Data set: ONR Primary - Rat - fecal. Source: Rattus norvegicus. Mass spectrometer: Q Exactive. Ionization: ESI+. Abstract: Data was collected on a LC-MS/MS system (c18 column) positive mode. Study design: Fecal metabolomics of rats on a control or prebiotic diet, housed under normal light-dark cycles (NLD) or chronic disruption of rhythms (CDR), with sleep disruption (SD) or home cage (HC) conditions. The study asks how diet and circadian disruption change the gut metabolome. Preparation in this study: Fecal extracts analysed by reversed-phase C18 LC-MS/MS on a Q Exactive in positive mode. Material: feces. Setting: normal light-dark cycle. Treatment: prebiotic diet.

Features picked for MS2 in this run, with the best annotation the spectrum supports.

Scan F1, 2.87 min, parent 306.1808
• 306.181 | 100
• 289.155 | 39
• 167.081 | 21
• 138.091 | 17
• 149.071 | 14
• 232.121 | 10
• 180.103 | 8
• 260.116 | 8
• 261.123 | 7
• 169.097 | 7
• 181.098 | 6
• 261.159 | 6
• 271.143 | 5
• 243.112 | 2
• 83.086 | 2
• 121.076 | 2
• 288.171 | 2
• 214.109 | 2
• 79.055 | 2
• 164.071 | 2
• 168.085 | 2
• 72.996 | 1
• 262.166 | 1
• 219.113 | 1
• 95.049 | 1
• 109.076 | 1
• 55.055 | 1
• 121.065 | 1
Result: Ion formula probably C16H24N3O3+.
Peak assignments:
m/z 306.181 precursor
m/z 289.155 C16H21N2O3+ (loss of NH3)
m/z 288.171 C16H22N3O2+ (loss of H2O)
m/z 261.159 C15H21N2O2+ (loss of CH3NO)
m/z 261.123 C14H17N2O3+ (loss of C2H7N)
m/z 260.116 C14H16N2O3+•
m/z 232.121 C13H16N2O2+•
m/z 181.098 C9H13N2O2+
m/z 180.103 C10H14NO2+
m/z 169.097 C8H13N2O2+
m/z 167.081 C8H11N2O2+
m/z 149.071 C8H9N2O+
m/z 138.091 C8H12NO+
m/z 121.076 C7H9N2+
m/z 83.086 C6H11+
m/z 79.055 C6H7+

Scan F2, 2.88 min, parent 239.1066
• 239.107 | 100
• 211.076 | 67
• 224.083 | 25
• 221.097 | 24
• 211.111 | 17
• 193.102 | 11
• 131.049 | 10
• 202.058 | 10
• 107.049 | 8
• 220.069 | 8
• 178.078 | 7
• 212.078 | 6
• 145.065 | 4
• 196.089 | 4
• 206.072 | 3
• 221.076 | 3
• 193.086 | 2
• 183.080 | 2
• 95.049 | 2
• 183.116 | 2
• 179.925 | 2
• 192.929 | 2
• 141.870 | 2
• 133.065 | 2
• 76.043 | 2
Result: Composition C16H15O2+; not identified further.
Peak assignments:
m/z 239.107 precursor
m/z 224.083 C15H12O2+•
m/z 221.097 C16H13O+ (loss of H2O)
m/z 211.111 C15H15O+ (loss of CO)
m/z 211.076 C14H11O2+ (loss of C2H4)
m/z 193.102 C15H13+ (loss of CH2O2)
m/z 178.078 C14H10+•
m/z 145.065 C10H9O+ (loss of C6H6O)
m/z 131.049 C9H7O+
m/z 107.049 C7H7O+

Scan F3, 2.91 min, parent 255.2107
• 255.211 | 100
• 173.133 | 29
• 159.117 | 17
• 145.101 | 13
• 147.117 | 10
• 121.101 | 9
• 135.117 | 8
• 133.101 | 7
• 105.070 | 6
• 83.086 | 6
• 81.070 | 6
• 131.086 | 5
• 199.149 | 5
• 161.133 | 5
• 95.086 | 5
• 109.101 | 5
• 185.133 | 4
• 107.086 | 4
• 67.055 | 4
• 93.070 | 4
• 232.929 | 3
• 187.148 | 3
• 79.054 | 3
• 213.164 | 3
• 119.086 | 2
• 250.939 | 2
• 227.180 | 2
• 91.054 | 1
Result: Composition C19H27+; not identified further. Class: Steroids and steroid derivatives.
Peak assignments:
m/z 255.211 precursor
m/z 227.180 C17H23+ (loss of C2H4)
m/z 213.164 C16H21+ (loss of C3H6)
m/z 199.149 C15H19+ (loss of C4H8)
m/z 187.148 C14H19+ (loss of C5H8)
m/z 185.133 C14H17+ (loss of C5H10)
m/z 173.133 C13H17+ (loss of C6H10)
m/z 161.133 C12H17+ (loss of C7H10)
m/z 159.117 C12H15+ (loss of C7H12)
m/z 147.117 C11H15+
m/z 145.101 C11H13+
m/z 135.117 C10H15+
m/z 133.101 C10H13+
m/z 131.086 C10H11+
m/z 121.101 C9H13+
m/z 119.086 C9H11+
m/z 109.101 C8H13+
m/z 107.086 C8H11+
m/z 105.070 C8H9+
m/z 95.086 C7H11+
m/z 93.070 C7H9+
m/z 91.054 C7H7+
m/z 83.086 C6H11+
m/z 81.070 C6H9+
m/z 79.054 C6H7+
m/z 67.055 C5H7+

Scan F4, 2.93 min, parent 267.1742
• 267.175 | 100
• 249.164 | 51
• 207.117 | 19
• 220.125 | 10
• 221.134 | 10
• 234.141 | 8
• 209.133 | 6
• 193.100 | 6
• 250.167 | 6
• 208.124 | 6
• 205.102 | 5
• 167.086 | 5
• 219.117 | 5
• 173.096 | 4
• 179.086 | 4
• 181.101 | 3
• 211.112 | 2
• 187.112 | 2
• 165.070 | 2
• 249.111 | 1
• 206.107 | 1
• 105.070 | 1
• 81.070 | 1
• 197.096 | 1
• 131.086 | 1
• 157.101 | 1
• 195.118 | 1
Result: Composition C19H23O+; not identified further.
Peak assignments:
m/z 267.175 precursor
m/z 249.164 C19H21+ (loss of H2O)
m/z 234.141 C18H18+•
m/z 220.125 C17H16+•
m/z 219.117 C17H15+ (loss of C2H8O)
m/z 211.112 C15H15O+ (loss of C4H8)
m/z 209.133 C16H17+ (loss of C3H6O)
m/z 208.124 C16H16+•
m/z 207.117 C16H15+ (loss of C3H8O)
m/z 205.102 C16H13+ (loss of C3H10O)
m/z 193.100 C15H13+ (loss of C4H10O)
m/z 181.101 C14H13+ (loss of C5H10O)
m/z 179.086 C14H11+ (loss of C5H12O)
m/z 173.096 C12H13O+ (loss of C7H10)
m/z 167.086 C13H11+

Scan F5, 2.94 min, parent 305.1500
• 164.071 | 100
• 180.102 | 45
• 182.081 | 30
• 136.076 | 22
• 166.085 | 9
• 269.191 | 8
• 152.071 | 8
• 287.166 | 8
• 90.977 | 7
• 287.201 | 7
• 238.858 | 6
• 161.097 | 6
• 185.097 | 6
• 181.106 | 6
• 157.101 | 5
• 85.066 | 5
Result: Composition C16H21N2O4+; not identified further. Class: Pyridines and derivatives.
Peak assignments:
m/z 185.097 C13H13O+
m/z 182.081 C9H12NO3+
m/z 180.102 C10H14NO2+
m/z 164.071 C9H10NO2+
m/z 161.097 C11H13O+
m/z 157.101 C12H13+
m/z 152.071 C8H10NO2+
m/z 136.076 C8H10NO+
m/z 85.066 C5H9O+

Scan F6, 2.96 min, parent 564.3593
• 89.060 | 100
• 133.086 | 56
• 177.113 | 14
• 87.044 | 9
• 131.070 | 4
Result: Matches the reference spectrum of dodecaethylene glycol. Formula C24H50O13, ion [M+NH4]+, structure OCCOCCOCCOCCOCCOCCOCCOCCOCCOCCOCCOCCO. (Organic oxygen compounds / Organooxygen compounds).
Peak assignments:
m/z 177.113 C8H17O4+ (piece *CCOCCOCCOCCO)
m/z 133.086 C6H13O3+ (piece *CCOCCOCCO)
m/z 131.070 C6H11O3+
m/z 89.060 C4H9O2+ (piece *CCOCCO)
m/z 87.044 C4H7O2+

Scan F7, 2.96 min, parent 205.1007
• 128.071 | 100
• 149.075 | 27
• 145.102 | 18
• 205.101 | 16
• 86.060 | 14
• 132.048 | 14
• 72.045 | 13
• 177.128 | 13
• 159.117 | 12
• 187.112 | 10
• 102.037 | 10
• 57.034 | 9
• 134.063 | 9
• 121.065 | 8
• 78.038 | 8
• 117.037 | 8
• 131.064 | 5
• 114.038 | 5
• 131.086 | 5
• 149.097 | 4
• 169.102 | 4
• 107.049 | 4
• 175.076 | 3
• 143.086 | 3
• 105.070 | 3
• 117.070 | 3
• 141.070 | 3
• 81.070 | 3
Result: Likely formula C8H16N2O2S ([M+H]+, ion C8H17N2O2S+). Class: Carboxylic acids and derivatives.
Possible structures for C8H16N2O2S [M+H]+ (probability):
CCC(=O)NCCC(=O)NCCS (in silico) 10%
none of these 90%
Peak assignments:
m/z 205.101 precursor
m/z 149.075 C5H13N2OS+ (loss of C3H4O)
m/z 134.063 C5H12NOS+ (loss of C3H5NO)
m/z 132.048 C5H10NOS+ (loss of C3H7NO)
m/z 131.064 C5H11N2S+ (loss of C3H6O2)
m/z 128.071 C6H10NO2+ (loss of C2H7NS)
m/z 121.065 C8H9O+ (loss of H8N2OS)
m/z 117.037 C5H9OS+ (loss of C3H8N2O)
m/z 114.038 C5H8NS+ (loss of C3H9NO2)
m/z 102.037 C4H8NS+
m/z 86.060 C4H8NO+
m/z 78.038 C2H8NS+
m/z 72.045 C3H6NO+
m/z 57.034 C3H5O+

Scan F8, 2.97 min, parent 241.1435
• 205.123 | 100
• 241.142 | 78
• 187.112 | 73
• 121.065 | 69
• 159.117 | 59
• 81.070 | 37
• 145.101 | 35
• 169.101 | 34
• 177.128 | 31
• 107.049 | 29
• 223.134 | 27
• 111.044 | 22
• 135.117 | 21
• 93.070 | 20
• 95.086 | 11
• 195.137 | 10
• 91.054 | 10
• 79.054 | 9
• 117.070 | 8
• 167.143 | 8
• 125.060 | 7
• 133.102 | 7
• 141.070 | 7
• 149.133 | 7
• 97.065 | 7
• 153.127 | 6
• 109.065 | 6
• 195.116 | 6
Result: Likely formula C13H20O4 ([M+H]+, ion C13H21O4+).
Peak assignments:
m/z 241.142 precursor
m/z 223.134 C13H19O3+ (loss of H2O)
m/z 205.123 C13H17O2+ (loss of 2 H2O)
m/z 195.137 C12H19O2+ (loss of CH2O2)
m/z 187.112 C13H15O+ (loss of 3 H2O)
m/z 177.128 C12H17O+ (loss of CH2O2 + H2O)
m/z 169.101 C13H13+ (loss of H8O4)
m/z 167.143 C11H19O+ (loss of C2H2O3)
m/z 159.117 C12H15+ (loss of CH6O4)
m/z 153.127 C10H17O+ (loss of C3H4O3)
m/z 149.133 C11H17+ (loss of C2H4O4)
m/z 145.101 C11H13+ (loss of C2H8O4)
m/z 141.070 C11H9+
m/z 135.117 C10H15+
m/z 133.102 C10H13+
m/z 125.060 C7H9O2+
m/z 121.065 C8H9O+
m/z 117.070 C9H9+
m/z 111.044 C6H7O2+
m/z 109.065 C7H9O+
m/z 107.049 C7H7O+
m/z 97.065 C6H9O+
m/z 95.086 C7H11+
m/z 93.070 C7H9+
m/z 91.054 C7H7+
m/z 81.070 C6H9+
m/z 79.054 C6H7+

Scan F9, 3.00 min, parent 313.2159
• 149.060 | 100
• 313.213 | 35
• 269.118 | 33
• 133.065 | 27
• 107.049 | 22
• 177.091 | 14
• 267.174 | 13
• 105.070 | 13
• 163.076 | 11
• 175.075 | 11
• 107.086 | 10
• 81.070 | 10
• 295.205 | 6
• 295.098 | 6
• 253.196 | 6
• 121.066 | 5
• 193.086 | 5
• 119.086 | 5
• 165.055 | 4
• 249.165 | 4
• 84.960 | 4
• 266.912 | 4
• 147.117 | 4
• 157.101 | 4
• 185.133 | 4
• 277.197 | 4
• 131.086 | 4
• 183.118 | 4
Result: Composition C21H29O2+; not identified further. May be an in-source fragment.
Peak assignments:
m/z 313.213 precursor
m/z 295.205 C21H27O+ (loss of H2O)
m/z 267.174 C19H23O+ (loss of C2H6O)
m/z 253.196 C19H25+ (loss of C2H4O2)
m/z 249.165 C19H21+ (loss of C2H8O2)
m/z 177.091 C11H13O2+
m/z 175.075 C11H11O2+
m/z 163.076 C10H11O2+
m/z 149.060 C9H9O2+
m/z 147.117 C11H15+
m/z 133.065 C9H9O+
m/z 121.066 C8H9O+
m/z 119.086 C9H11+
m/z 107.086 C8H11+
m/z 107.049 C7H7O+
m/z 105.070 C8H9+
m/z 81.070 C6H9+

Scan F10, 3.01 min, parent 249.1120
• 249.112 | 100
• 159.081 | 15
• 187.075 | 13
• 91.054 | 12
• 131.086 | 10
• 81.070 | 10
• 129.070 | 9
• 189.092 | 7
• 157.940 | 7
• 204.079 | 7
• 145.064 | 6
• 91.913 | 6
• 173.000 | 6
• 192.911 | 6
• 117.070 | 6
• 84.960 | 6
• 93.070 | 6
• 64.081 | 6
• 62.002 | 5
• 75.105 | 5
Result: Composition C14H17O4+; not identified further.
Peak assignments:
m/z 249.112 precursor
m/z 204.079 C12H12O3+•
m/z 189.092 C12H13O2+ (loss of C2H4O2)
m/z 187.075 C12H11O2+ (loss of C2H6O2)
m/z 159.081 C11H11O+ (loss of C3H6O3)
m/z 145.064 C10H9O+
m/z 131.086 C10H11+
m/z 129.070 C10H9+
m/z 117.070 C9H9+
m/z 93.070 C7H9+
m/z 91.054 C7H7+
m/z 81.070 C6H9+

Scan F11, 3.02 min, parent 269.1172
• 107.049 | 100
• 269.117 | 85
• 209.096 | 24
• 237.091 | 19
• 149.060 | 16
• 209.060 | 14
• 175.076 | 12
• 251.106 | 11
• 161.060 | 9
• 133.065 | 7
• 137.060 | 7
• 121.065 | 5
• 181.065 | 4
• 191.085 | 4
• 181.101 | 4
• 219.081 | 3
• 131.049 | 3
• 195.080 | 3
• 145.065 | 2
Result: Composition C17H17O3+; not identified further.
Peak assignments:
m/z 269.117 precursor
m/z 251.106 C17H15O2+ (loss of H2O)
m/z 237.091 C16H13O2+ (loss of CH4O)
m/z 209.096 C15H13O+ (loss of C2H4O2)
m/z 209.060 C14H9O2+ (loss of C3H8O)
m/z 181.065 C13H9O+ (loss of C4H8O2)
m/z 175.076 C11H11O2+ (loss of C6H6O)
m/z 161.060 C10H9O2+
m/z 149.060 C9H9O2+
m/z 137.060 C8H9O2+
m/z 133.065 C9H9O+
m/z 121.065 C8H9O+
m/z 107.049 C7H7O+

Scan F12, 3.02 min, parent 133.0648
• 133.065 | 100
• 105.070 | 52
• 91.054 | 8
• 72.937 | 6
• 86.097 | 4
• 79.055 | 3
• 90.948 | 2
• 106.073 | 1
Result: Composition C9H9O+; not identified further.
Peak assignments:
m/z 133.065 precursor
m/z 105.070 C8H9+ (loss of CO)
m/z 91.054 C7H7+ (loss of C2H2O)
m/z 79.055 C6H7+ (loss of C3H2O)

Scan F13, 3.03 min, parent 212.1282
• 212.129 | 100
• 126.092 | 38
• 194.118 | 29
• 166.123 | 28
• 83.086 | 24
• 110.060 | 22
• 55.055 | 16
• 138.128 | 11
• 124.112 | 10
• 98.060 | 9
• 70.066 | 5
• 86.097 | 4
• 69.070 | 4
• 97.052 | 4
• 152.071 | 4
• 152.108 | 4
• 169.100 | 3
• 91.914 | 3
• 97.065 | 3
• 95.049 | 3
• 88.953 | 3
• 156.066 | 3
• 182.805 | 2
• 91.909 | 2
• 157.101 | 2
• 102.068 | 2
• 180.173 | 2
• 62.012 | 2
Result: Composition C11H18NO3+; not identified further.
Peak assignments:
m/z 212.129 precursor
m/z 194.118 C11H16NO2+ (loss of H2O)
m/z 166.123 C10H16NO+ (loss of CH2O2)
m/z 156.066 C7H10NO3+ (loss of C4H8)
m/z 152.108 C9H14NO+ (loss of C2H4O2)
m/z 152.071 C8H10NO2+ (loss of C3H8O)
m/z 138.128 C9H16N+ (loss of C2H2O3)
m/z 126.092 C7H12NO+ (loss of C4H6O2)
m/z 124.112 C8H14N+ (loss of C3H4O3)
m/z 110.060 C6H8NO+
m/z 98.060 C5H8NO+
m/z 97.065 C6H9O+
m/z 95.049 C6H7O+
m/z 86.097 C5H12N+
m/z 83.086 C6H11+
m/z 70.066 C4H8N+
m/z 69.070 C5H9+
m/z 55.055 C4H7+

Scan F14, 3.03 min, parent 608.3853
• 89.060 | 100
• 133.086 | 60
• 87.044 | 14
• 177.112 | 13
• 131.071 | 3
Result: Formula C26H54O14, ion [M+NH4]+. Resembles HO-PEG13-OH (OCCOCCOCCOCCOCCOCCOCCOCCOCCOCCOCCOCCOCCO) but not peak for peak; possibly an isomer.
Peak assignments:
m/z 177.112 C8H17O4+
m/z 133.086 C6H13O3+
m/z 89.060 C4H9O2+
m/z 87.044 C4H7O2+

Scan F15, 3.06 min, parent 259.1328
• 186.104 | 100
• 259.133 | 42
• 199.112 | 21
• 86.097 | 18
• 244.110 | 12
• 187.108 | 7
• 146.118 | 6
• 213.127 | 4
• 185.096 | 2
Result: Level 4: C16H19O3+.
Peak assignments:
m/z 259.133 precursor
m/z 244.110 C15H16O3+•
m/z 199.112 C14H15O+ (loss of C2H4O2)
m/z 186.104 C13H14O+•

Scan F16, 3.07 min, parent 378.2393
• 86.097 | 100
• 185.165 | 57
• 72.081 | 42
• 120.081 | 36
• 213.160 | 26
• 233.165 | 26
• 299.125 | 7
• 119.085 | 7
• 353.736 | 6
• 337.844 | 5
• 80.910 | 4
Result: Likely formula C20H31N3O4 ([M+H]+, ion C20H32N3O4+). Class: Polypeptides.
Possible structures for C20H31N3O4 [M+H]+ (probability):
Ile-Val-Phe, CCC(C)C(N)C(=O)NC(C(=O)NC(Cc1ccccc1)C(=O)O)C(C)C 44%
Leu-Val-Phe, CC(C)CC(N)C(=O)NC(C(=O)NC(Cc1ccccc1)C(=O)O)C(C)C 4%
Val-Ile-Phe, CCC(C)C(NC(=O)C(N)C(C)C)C(=O)NC(Cc1ccccc1)C(=O)O 3%
none of these 49%
Peak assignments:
m/z 233.165 C14H21N2O+
m/z 213.160 C11H21N2O2+
m/z 185.165 C10H21N2O+
m/z 120.081 C8H10N+
m/z 119.085 C9H11+
m/z 86.097 C5H12N+
m/z 72.081 C4H10N+

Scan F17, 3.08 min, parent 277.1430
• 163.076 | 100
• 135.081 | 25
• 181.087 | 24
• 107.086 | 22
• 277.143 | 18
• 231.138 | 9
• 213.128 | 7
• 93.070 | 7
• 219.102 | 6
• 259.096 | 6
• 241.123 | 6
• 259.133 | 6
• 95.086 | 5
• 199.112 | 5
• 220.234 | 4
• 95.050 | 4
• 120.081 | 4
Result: Composition C16H21O4+; not identified further.
Possible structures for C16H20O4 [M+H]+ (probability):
CC1=C(C)C(=O)C(CCC2(C)CCC(=O)O2)=C(C)C1=O 15%
CC(=CCC1=C(C)C(=O)C(C)=C(C)C1=O)CCC(=O)O 9%
none of these 76%
Peak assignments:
m/z 277.143 precursor
m/z 259.133 C16H19O3+ (loss of H2O)
m/z 241.123 C16H17O2+ (loss of 2 H2O)
m/z 231.138 C15H19O2+ (loss of CH2O2)
m/z 219.102 C13H15O3+ (loss of C3H6O)
m/z 213.128 C15H17O+ (loss of CH2O2 + H2O)
m/z 199.112 C14H15O+ (loss of C2H6O3)
m/z 181.087 C10H13O3+ (loss of C6H8O)
m/z 163.076 C10H11O2+
m/z 135.081 C9H11O+
m/z 107.086 C8H11+
m/z 95.086 C7H11+
m/z 93.070 C7H9+

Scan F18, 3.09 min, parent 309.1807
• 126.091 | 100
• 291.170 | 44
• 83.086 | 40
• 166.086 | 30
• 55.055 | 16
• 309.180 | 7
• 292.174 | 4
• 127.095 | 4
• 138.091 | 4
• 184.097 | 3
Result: Formula C16H24N2O4 ([M+H]+), rings plus double bonds: 6. No structure assigned.
Peak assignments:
m/z 309.180 precursor
m/z 291.170 C16H23N2O3+ (loss of H2O)
m/z 166.086 C9H12NO2+
m/z 126.091 C7H12NO+
m/z 83.086 C6H11+
m/z 55.055 C4H7+

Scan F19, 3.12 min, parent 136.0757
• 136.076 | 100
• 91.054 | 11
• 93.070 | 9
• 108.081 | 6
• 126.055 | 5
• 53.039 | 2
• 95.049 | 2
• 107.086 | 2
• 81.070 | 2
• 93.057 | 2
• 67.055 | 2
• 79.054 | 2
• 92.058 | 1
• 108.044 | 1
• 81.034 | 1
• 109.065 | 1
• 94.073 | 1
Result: Composition C8H10NO+; not identified further.
Peak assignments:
m/z 136.076 precursor
m/z 109.065 C7H9O+ (loss of HCN)
m/z 108.081 C7H10N+ (loss of CO)
m/z 108.044 C6H6NO+ (loss of C2H4)
m/z 95.049 C6H7O+ (loss of C2H3N)
m/z 93.070 C7H9+ (loss of HNCO)
m/z 91.054 C7H7+ (loss of CH3NO)
m/z 81.070 C6H9+ (loss of C2HNO)
m/z 81.034 C5H5O+ (loss of C3H5N)
m/z 79.054 C6H7+ (loss of C2H3NO)
m/z 67.055 C5H7+ (loss of C3H3NO)
m/z 53.039 C4H5+ (loss of C4H5NO)

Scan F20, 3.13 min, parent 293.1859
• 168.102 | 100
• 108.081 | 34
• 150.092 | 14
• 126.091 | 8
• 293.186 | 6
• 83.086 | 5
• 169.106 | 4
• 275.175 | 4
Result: Composition C16H25N2O3+; not identified further.
Peak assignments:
m/z 293.186 precursor
m/z 168.102 C9H14NO2+
m/z 150.092 C9H12NO+
m/z 126.091 C7H12NO+
m/z 108.081 C7H10N+
m/z 83.086 C6H11+
